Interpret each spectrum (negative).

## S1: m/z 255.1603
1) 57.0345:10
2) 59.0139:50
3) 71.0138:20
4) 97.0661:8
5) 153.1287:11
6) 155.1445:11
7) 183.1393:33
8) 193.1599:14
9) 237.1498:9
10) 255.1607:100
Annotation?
Ion formula C14H23O4-; adduct and structure open. Collision energy 27.5.
Peak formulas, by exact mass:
- 255.1607 C14H23O4- precursor
- 237.1498 C14H21O3- loss of H2O
- 193.1599 C13H21O- loss of CH2O3
- 183.1393 C11H19O2- loss of C3H4O2
- 155.1445 C10H19O-
- 153.1287 C10H17O-
- 97.0661 C6H9O-
- 71.0138 C3H3O2-
- 59.0139 C2H3O2-
- 57.0345 C3H5O-

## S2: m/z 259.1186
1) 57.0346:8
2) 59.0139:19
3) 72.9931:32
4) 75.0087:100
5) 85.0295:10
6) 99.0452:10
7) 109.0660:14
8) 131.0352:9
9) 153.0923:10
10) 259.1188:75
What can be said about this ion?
C12H19O6-; most likely C12H20O6 as [M-H]-. No structure assigned. Collision energy 27.5.
Peak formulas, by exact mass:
- 259.1188 C12H19O6- precursor
- 153.0923 C9H13O2-
- 131.0352 C5H7O4-
- 109.0660 C7H9O-
- 99.0452 C5H7O2-
- 85.0295 C4H5O2-
- 75.0087 C2H3O3-
- 72.9931 C2HO3-
- 59.0139 C2H3O2-
- 57.0346 C3H5O-

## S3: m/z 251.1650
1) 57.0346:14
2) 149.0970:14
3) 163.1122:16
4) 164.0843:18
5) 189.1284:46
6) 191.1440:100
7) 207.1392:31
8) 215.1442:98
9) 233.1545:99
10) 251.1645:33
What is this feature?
Ion formula C15H23O3-; adduct and structure open. Collision energy 27.5.
Peak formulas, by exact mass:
- 251.1645 C15H23O3- precursor
- 233.1545 C15H21O2- loss of H2O
- 215.1442 C15H19O- loss of 2 H2O
- 207.1392 C13H19O2- loss of C2H4O
- 191.1440 C13H19O- loss of C2H4O2
- 189.1284 C13H17O- loss of C2H6O2
- 164.0843 C10H12O2-•
- 163.1122 C11H15O- loss of C4H8O2
- 149.0970 C10H13O-
- 57.0346 C3H5O-

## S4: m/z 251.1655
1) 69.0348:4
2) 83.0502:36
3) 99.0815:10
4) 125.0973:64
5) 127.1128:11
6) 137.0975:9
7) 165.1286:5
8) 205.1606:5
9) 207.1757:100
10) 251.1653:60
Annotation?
Ion formula C15H23O3-; adduct and structure open. Collision energy 27.5.
Peak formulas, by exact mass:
- 251.1653 C15H23O3- precursor
- 207.1757 C14H23O- loss of CO2
- 205.1606 C14H21O- loss of CH2O2
- 165.1286 C11H17O- loss of C4H6O2
- 137.0975 C9H13O-
- 127.1128 C8H15O-
- 125.0973 C8H13O-
- 99.0815 C6H11O-
- 83.0502 C5H7O-

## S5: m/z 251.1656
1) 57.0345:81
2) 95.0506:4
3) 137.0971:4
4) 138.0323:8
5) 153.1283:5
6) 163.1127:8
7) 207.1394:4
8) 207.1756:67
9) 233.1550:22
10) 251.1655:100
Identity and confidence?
Ion formula C15H23O3-; adduct and structure open. Collision energy 27.5.
Peak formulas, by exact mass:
- 251.1655 C15H23O3- precursor
- 233.1550 C15H21O2- loss of H2O
- 207.1756 C14H23O- loss of CO2
- 207.1394 C13H19O2- loss of C2H4O
- 163.1127 C11H15O- loss of C4H8O2
- 153.1283 C10H17O- loss of C5H6O2
- 137.0971 C9H13O-
- 95.0506 C6H7O-
- 57.0345 C3H5O-

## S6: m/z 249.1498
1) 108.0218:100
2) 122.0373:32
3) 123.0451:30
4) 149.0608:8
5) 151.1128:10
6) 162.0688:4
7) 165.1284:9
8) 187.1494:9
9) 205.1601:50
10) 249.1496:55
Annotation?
Ion formula C15H21O3-; adduct and structure open. Collision energy 27.5.
Peak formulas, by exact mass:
- 249.1496 C15H21O3- precursor
- 205.1601 C14H21O- loss of CO2
- 187.1494 C14H19- loss of CH2O3
- 165.1284 C11H17O- loss of C4H4O2
- 151.1128 C10H15O- loss of C5H6O2
- 149.0608 C9H9O2-
- 123.0451 C7H7O2-
- 122.0373 C7H6O2-•
- 108.0218 C6H4O2-•

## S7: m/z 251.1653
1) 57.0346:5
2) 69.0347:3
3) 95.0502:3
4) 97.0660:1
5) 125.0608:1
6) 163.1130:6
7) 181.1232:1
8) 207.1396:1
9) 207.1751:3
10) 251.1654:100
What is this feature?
Ion formula C15H23O3-; adduct and structure open. Collision energy 27.5.
Peak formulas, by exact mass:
- 251.1654 C15H23O3- precursor
- 207.1751 C14H23O- loss of CO2
- 207.1396 C13H19O2- loss of C2H4O
- 181.1232 C11H17O2- loss of C4H6O
- 163.1130 C11H15O- loss of C4H8O2
- 125.0608 C7H9O2-
- 97.0660 C6H9O-
- 95.0502 C6H7O-
- 69.0347 C4H5O-
- 57.0346 C3H5O-

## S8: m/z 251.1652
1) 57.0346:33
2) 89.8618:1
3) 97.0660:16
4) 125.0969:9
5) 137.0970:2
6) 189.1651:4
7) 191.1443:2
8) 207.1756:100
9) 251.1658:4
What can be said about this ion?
Ion formula C15H23O3-; adduct and structure open. Collision energy 27.5.
Peak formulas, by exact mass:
- 251.1658 C15H23O3- precursor
- 207.1756 C14H23O- loss of CO2
- 189.1651 C14H21- loss of CH2O3
- 125.0969 C8H13O-
- 97.0660 C6H9O-
- 57.0346 C3H5O-

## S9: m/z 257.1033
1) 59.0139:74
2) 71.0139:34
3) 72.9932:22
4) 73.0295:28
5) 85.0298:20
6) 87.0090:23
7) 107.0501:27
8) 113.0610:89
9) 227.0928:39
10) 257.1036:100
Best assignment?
C12H17O6-; most likely C12H18O6 as [M-H]-. No structure assigned. Collision energy 27.5.
Peak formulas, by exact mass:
- 257.1036 C12H17O6- precursor
- 227.0928 C11H15O5- loss of CH2O
- 113.0610 C6H9O2-
- 107.0501 C7H7O-
- 87.0090 C3H3O3-
- 85.0298 C4H5O2-
- 73.0295 C3H5O2-
- 72.9932 C2HO3-
- 71.0139 C3H3O2-
- 59.0139 C2H3O2-

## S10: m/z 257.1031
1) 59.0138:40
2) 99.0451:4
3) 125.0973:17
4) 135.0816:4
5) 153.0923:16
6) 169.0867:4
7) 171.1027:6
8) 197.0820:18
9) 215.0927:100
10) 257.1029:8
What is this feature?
Ion formula C12H17O6-; adduct and structure open. Collision energy 27.5.
Peak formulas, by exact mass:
- 257.1029 C12H17O6- precursor
- 215.0927 C10H15O5- loss of C2H2O
- 197.0820 C10H13O4- loss of C2H4O2
- 171.1027 C9H15O3- loss of C3H2O3
- 169.0867 C9H13O3- loss of C3H4O3
- 153.0923 C9H13O2-
- 135.0816 C9H11O-
- 125.0973 C8H13O-
- 59.0138 C2H3O2-

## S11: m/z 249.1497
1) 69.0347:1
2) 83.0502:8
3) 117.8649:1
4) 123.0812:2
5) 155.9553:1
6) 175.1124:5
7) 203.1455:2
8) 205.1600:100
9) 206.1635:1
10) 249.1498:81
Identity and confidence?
Ion formula C15H21O3-; adduct and structure open. Collision energy 27.5.
Peak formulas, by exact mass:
- 249.1498 C15H21O3- precursor
- 205.1600 C14H21O- loss of CO2
- 175.1124 C12H15O- loss of C3H6O2
- 83.0502 C5H7O-

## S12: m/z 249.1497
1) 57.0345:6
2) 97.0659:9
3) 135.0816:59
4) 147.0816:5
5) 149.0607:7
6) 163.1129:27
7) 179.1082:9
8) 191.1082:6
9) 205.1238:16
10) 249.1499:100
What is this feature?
Ion formula C15H21O3-; adduct and structure open. Likely class: Prenol lipids. Collision energy 27.5.
Peak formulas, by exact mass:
- 249.1499 C15H21O3- precursor
- 205.1238 C13H17O2- loss of C2H4O
- 191.1082 C12H15O2- loss of C3H6O
- 179.1082 C11H15O2- loss of C4H6O
- 163.1129 C11H15O- loss of C4H6O2
- 149.0607 C9H9O2-
- 147.0816 C10H11O-
- 135.0816 C9H11O-
- 97.0659 C6H9O-
- 57.0345 C3H5O-

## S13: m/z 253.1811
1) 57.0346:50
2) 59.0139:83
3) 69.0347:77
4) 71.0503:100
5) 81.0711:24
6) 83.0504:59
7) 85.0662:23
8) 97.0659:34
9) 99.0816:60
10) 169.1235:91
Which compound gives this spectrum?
Ion formula C15H25O3-; adduct and structure open. Likely class: Prenol lipids. Collision energy 27.5.
Peak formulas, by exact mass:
- 169.1235 C10H17O2- loss of C5H8O
- 99.0816 C6H11O-
- 97.0659 C6H9O-
- 85.0662 C5H9O-
- 83.0504 C5H7O-
- 81.0711 C6H9-
- 71.0503 C4H7O-
- 69.0347 C4H5O-
- 59.0139 C2H3O2-
- 57.0346 C3H5O-

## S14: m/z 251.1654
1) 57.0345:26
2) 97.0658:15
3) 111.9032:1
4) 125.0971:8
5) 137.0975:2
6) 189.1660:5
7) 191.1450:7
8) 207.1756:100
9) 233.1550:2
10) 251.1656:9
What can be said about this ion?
Ion formula C15H23O3-; adduct and structure open. Collision energy 27.5.
Peak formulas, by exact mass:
- 251.1656 C15H23O3- precursor
- 207.1756 C14H23O- loss of CO2
- 191.1450 C13H19O- loss of C2H4O2
- 189.1660 C14H21- loss of CH2O3
- 125.0971 C8H13O-
- 97.0658 C6H9O-
- 57.0345 C3H5O-

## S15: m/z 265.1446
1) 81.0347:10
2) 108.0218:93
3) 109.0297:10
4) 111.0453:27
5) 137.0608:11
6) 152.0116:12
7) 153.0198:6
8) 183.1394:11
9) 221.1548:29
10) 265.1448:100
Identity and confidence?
Ion formula C15H21O4-; adduct and structure open. Collision energy 27.5.
Peak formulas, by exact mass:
- 265.1448 C15H21O4- precursor
- 221.1548 C14H21O2- loss of CO2
- 183.1394 C11H19O2- loss of C4H2O2
- 153.0198 C7H5O4-
- 152.0116 C7H4O4-•
- 137.0608 C8H9O2-
- 111.0453 C6H7O2-
- 109.0297 C6H5O2-
- 108.0218 C6H4O2-•
- 81.0347 C5H5O-

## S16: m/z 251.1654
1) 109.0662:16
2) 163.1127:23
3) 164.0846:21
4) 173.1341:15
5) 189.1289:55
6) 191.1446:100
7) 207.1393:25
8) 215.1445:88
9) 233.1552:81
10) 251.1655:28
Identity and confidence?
Ion formula C15H23O3-; adduct and structure open. Collision energy 27.5.
Peak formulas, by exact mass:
- 251.1655 C15H23O3- precursor
- 233.1552 C15H21O2- loss of H2O
- 215.1445 C15H19O- loss of 2 H2O
- 207.1393 C13H19O2- loss of C2H4O
- 191.1446 C13H19O- loss of C2H4O2
- 189.1289 C13H17O- loss of C2H6O2
- 173.1341 C13H17- loss of C2H6O3
- 164.0846 C10H12O2-•
- 163.1127 C11H15O- loss of C4H8O2
- 109.0662 C7H9O-

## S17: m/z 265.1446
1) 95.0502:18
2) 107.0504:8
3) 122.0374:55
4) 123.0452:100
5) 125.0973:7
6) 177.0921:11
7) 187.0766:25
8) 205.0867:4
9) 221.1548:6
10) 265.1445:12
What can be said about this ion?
Ion formula C15H21O4-; adduct and structure open. Collision energy 27.5.
Peak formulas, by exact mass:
- 265.1445 C15H21O4- precursor
- 221.1548 C14H21O2- loss of CO2
- 205.0867 C12H13O3- loss of C3H8O
- 187.0766 C12H11O2- loss of C3H10O2
- 177.0921 C11H13O2- loss of C4H8O2
- 125.0973 C8H13O-
- 123.0452 C7H7O2-
- 122.0374 C7H6O2-•
- 107.0504 C7H7O-
- 95.0502 C6H7O-

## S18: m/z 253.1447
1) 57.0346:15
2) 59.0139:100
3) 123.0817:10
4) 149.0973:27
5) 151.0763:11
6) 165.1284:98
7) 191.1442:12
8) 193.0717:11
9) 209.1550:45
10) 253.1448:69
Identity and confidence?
C14H21O4-; most likely C14H22O4 as [M-H]-. No structure assigned. Collision energy 27.5.
Peak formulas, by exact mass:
- 253.1448 C14H21O4- precursor
- 209.1550 C13H21O2- loss of CO2
- 191.1442 C13H19O- loss of CH2O3
- 165.1284 C11H17O- loss of C3H4O3
- 151.0763 C9H11O2-
- 149.0973 C10H13O-
- 123.0817 C8H11O-
- 59.0139 C2H3O2-
- 57.0346 C3H5O-

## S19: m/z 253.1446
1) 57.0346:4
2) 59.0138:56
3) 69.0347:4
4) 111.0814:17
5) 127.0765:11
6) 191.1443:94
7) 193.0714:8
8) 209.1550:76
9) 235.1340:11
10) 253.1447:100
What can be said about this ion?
C14H21O4-; most likely C14H22O4 as [M-H]-. No structure assigned. Collision energy 27.5.
Peak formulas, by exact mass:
- 253.1447 C14H21O4- precursor
- 235.1340 C14H19O3- loss of H2O
- 209.1550 C13H21O2- loss of CO2
- 191.1443 C13H19O- loss of CH2O3
- 127.0765 C7H11O2-
- 111.0814 C7H11O-
- 69.0347 C4H5O-
- 59.0138 C2H3O2-
- 57.0346 C3H5O-

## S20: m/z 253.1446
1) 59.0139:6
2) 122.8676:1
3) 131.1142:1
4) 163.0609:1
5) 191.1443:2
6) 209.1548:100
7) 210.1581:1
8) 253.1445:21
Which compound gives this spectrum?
C14H21O4-; most likely C14H22O4 as [M-H]-. No structure assigned. Collision energy 27.5.
Peak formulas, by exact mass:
- 253.1445 C14H21O4- precursor
- 209.1548 C13H21O2- loss of CO2
- 59.0139 C2H3O2-

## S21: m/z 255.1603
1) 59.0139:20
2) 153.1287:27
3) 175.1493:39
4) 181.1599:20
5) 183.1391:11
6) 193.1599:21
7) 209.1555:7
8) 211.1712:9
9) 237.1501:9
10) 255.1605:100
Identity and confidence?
Ion formula C14H23O4-; adduct and structure open. Collision energy 27.5.
Peak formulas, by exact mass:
- 255.1605 C14H23O4- precursor
- 237.1501 C14H21O3- loss of H2O
- 211.1712 C13H23O2- loss of CO2
- 209.1555 C13H21O2- loss of CH2O2
- 193.1599 C13H21O- loss of CH2O3
- 183.1391 C11H19O2- loss of C3H4O2
- 181.1599 C12H21O- loss of C2H2O3
- 175.1493 C13H19- loss of CH4O4
- 153.1287 C10H17O-
- 59.0139 C2H3O2-

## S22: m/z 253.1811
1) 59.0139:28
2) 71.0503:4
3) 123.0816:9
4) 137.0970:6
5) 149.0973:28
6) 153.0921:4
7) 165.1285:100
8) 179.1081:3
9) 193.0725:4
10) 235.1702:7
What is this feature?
Ion formula C15H25O3-; adduct and structure open. Collision energy 27.5.
Peak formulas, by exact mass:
- 235.1702 C15H23O2- loss of H2O
- 165.1285 C11H17O- loss of C4H8O2
- 149.0973 C10H13O-
- 137.0970 C9H13O-
- 123.0816 C8H11O-
- 59.0139 C2H3O2-

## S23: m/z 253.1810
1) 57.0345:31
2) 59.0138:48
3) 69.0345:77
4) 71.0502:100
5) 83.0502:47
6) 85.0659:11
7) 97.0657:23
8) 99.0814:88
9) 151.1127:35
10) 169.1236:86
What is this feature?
Ion formula C15H25O3-; adduct and structure open. Likely class: Prenol lipids. Collision energy 27.5.
Peak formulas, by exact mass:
- 169.1236 C10H17O2- loss of C5H8O
- 151.1127 C10H15O-
- 99.0814 C6H11O-
- 97.0657 C6H9O-
- 85.0659 C5H9O-
- 83.0502 C5H7O-
- 71.0502 C4H7O-
- 69.0345 C4H5O-
- 59.0138 C2H3O2-
- 57.0345 C3H5O-

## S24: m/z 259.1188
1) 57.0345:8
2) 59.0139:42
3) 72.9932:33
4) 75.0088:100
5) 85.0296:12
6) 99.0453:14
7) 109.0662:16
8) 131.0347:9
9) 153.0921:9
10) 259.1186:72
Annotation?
C12H19O6-; most likely C12H20O6 as [M-H]-. No structure assigned. Collision energy 27.5.
Peak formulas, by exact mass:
- 259.1186 C12H19O6- precursor
- 153.0921 C9H13O2-
- 131.0347 C5H7O4-
- 109.0662 C7H9O-
- 99.0453 C5H7O2-
- 85.0296 C4H5O2-
- 75.0088 C2H3O3-
- 72.9932 C2HO3-
- 59.0139 C2H3O2-
- 57.0345 C3H5O-

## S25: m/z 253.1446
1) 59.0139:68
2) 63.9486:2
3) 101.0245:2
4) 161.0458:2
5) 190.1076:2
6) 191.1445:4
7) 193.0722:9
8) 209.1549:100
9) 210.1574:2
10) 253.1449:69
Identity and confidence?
C14H21O4-; most likely C14H22O4 as [M-H]-. No structure assigned. Collision energy 27.5.
Peak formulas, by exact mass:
- 253.1449 C14H21O4- precursor
- 209.1549 C13H21O2- loss of CO2
- 59.0139 C2H3O2-

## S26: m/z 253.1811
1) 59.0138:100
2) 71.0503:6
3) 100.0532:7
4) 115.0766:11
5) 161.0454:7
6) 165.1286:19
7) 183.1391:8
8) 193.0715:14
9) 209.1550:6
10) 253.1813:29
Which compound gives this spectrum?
Ion formula C15H25O3-; adduct and structure open. Collision energy 27.5.
Peak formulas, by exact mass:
- 253.1813 C15H25O3- precursor
- 209.1550 C13H21O2- loss of C2H4O
- 183.1391 C11H19O2- loss of C4H6O
- 165.1286 C11H17O- loss of C4H8O2
- 115.0766 C6H11O2-
- 71.0503 C4H7O-
- 59.0138 C2H3O2-

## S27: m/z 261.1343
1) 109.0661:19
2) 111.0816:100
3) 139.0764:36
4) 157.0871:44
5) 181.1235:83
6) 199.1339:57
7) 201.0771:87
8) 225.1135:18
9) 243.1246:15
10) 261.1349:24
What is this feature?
C12H21O6-; most likely C12H22O6 as [M-H]-. No structure assigned. Collision energy 27.5.
Peak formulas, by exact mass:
- 261.1349 C12H21O6- precursor
- 243.1246 C12H19O5- loss of H2O
- 225.1135 C12H17O4- loss of 2 H2O
- 201.0771 C9H13O5- loss of C3H8O
- 199.1339 C11H19O3- loss of CH2O3
- 181.1235 C11H17O2- loss of CH4O4
- 157.0871 C8H13O3-
- 139.0764 C8H11O2-
- 111.0816 C7H11O-
- 109.0661 C7H9O-

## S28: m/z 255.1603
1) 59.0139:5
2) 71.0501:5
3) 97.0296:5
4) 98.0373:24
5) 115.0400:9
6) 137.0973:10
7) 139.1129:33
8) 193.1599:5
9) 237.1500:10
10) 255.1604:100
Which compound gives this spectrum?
Ion formula C14H23O4-; adduct and structure open. Collision energy 27.5.
Peak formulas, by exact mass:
- 255.1604 C14H23O4- precursor
- 237.1500 C14H21O3- loss of H2O
- 193.1599 C13H21O- loss of CH2O3
- 139.1129 C9H15O-
- 137.0973 C9H13O-
- 115.0400 C5H7O3-
- 97.0296 C5H5O2-
- 71.0501 C4H7O-
- 59.0139 C2H3O2-

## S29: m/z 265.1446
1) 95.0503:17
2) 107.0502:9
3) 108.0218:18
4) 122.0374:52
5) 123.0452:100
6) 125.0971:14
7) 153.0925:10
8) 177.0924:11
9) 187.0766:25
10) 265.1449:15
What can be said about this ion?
Ion formula C15H21O4-; adduct and structure open. Collision energy 27.5.
Peak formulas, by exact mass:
- 265.1449 C15H21O4- precursor
- 187.0766 C12H11O2- loss of C3H10O2
- 177.0924 C11H13O2- loss of C4H8O2
- 153.0925 C9H13O2-
- 125.0971 C8H13O-
- 123.0452 C7H7O2-
- 122.0374 C7H6O2-•
- 108.0218 C6H4O2-•
- 107.0502 C7H7O-
- 95.0503 C6H7O-

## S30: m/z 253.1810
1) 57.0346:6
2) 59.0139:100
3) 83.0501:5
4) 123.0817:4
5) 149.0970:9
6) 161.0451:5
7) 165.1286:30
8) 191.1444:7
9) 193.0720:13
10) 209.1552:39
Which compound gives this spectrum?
Ion formula C15H25O3-; adduct and structure open. Collision energy 27.5.
Peak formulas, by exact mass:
- 209.1552 C13H21O2- loss of C2H4O
- 191.1444 C13H19O- loss of C2H6O2
- 165.1286 C11H17O- loss of C4H8O2
- 149.0970 C10H13O-
- 83.0501 C5H7O-
- 59.0139 C2H3O2-
- 57.0346 C3H5O-

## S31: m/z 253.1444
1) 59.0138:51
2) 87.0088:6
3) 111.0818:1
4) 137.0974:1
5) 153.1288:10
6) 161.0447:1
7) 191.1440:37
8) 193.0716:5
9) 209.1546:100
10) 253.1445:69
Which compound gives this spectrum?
C14H21O4-; most likely C14H22O4 as [M-H]-. No structure assigned. Collision energy 27.5.
Peak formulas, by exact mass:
- 253.1445 C14H21O4- precursor
- 209.1546 C13H21O2- loss of CO2
- 191.1440 C13H19O- loss of CH2O3
- 153.1288 C10H17O-
- 87.0088 C3H3O3-
- 59.0138 C2H3O2-

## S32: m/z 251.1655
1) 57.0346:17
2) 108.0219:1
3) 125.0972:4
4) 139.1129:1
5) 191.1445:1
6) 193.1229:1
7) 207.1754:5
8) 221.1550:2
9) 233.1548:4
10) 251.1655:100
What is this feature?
Ion formula C15H23O3-; adduct and structure open. Collision energy 27.5.
Peak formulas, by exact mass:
- 251.1655 C15H23O3- precursor
- 233.1548 C15H21O2- loss of H2O
- 221.1550 C14H21O2- loss of CH2O
- 207.1754 C14H23O- loss of CO2
- 193.1229 C12H17O2- loss of C3H6O
- 191.1445 C13H19O- loss of C2H4O2
- 139.1129 C9H15O-
- 125.0972 C8H13O-
- 57.0346 C3H5O-

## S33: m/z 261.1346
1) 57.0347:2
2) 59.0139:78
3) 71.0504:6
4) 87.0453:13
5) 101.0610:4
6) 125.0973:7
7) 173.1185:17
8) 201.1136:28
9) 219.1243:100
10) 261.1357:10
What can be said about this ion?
Ion formula C12H21O6-; adduct and structure open. Collision energy 27.5.
Peak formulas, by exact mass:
- 261.1357 C12H21O6- precursor
- 219.1243 C10H19O5- loss of C2H2O
- 201.1136 C10H17O4- loss of C2H4O2
- 173.1185 C9H17O3- loss of C3H4O3
- 125.0973 C8H13O-
- 101.0610 C5H9O2-
- 87.0453 C4H7O2-
- 71.0504 C4H7O-
- 59.0139 C2H3O2-

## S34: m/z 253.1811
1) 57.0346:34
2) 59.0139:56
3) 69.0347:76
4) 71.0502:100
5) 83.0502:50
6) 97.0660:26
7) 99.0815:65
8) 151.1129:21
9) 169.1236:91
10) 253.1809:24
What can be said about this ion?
Ion formula C15H25O3-; adduct and structure open. Likely class: Prenol lipids. Collision energy 27.5.
Peak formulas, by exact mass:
- 253.1809 C15H25O3- precursor
- 169.1236 C10H17O2- loss of C5H8O
- 151.1129 C10H15O-
- 99.0815 C6H11O-
- 97.0660 C6H9O-
- 83.0502 C5H7O-
- 71.0502 C4H7O-
- 69.0347 C4H5O-
- 59.0139 C2H3O2-
- 57.0346 C3H5O-

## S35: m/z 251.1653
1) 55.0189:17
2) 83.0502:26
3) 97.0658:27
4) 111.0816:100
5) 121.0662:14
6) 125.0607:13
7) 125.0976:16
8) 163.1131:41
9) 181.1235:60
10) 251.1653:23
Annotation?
Ion formula C15H23O3-; adduct and structure open. Collision energy 27.5.
Peak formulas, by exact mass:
- 251.1653 C15H23O3- precursor
- 181.1235 C11H17O2- loss of C4H6O
- 163.1131 C11H15O- loss of C4H8O2
- 125.0976 C8H13O-
- 125.0607 C7H9O2-
- 121.0662 C8H9O-
- 111.0816 C7H11O-
- 97.0658 C6H9O-
- 83.0502 C5H7O-
- 55.0189 C3H3O-

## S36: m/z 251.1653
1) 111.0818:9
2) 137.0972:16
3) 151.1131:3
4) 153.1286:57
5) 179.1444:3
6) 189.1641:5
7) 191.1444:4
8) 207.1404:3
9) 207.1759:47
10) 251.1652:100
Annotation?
Ion formula C15H23O3-; adduct and structure open. Likely class: Prenol lipids. Collision energy 27.5.
Peak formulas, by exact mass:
- 251.1652 C15H23O3- precursor
- 207.1759 C14H23O- loss of CO2
- 191.1444 C13H19O- loss of C2H4O2
- 179.1444 C12H19O- loss of C3H4O2
- 153.1286 C10H17O- loss of C5H6O2
- 151.1131 C10H15O-
- 137.0972 C9H13O-
- 111.0818 C7H11O-

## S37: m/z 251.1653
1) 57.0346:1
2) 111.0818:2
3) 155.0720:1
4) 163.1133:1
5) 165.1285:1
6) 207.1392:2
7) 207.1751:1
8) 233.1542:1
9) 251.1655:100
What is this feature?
Ion formula C15H23O3-; adduct and structure open. Collision energy 27.5.
Peak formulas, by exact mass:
- 251.1655 C15H23O3- precursor
- 233.1542 C15H21O2- loss of H2O
- 207.1751 C14H23O- loss of CO2
- 207.1392 C13H19O2- loss of C2H4O
- 165.1285 C11H17O- loss of C4H6O2
- 163.1133 C11H15O- loss of C4H8O2
- 155.0720 C8H11O3- loss of C7H12
- 111.0818 C7H11O-
- 57.0346 C3H5O-

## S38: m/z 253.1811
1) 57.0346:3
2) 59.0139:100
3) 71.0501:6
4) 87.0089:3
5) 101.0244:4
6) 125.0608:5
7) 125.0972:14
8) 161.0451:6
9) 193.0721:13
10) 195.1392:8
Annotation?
Ion formula C15H25O3-; adduct and structure open. Collision energy 27.5.
Peak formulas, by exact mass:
- 195.1392 C12H19O2- loss of C3H6O
- 125.0972 C8H13O-
- 125.0608 C7H9O2-
- 71.0501 C4H7O-
- 59.0139 C2H3O2-

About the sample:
Study organism: Illicium henryi
Instrument: Q Exactive
Title: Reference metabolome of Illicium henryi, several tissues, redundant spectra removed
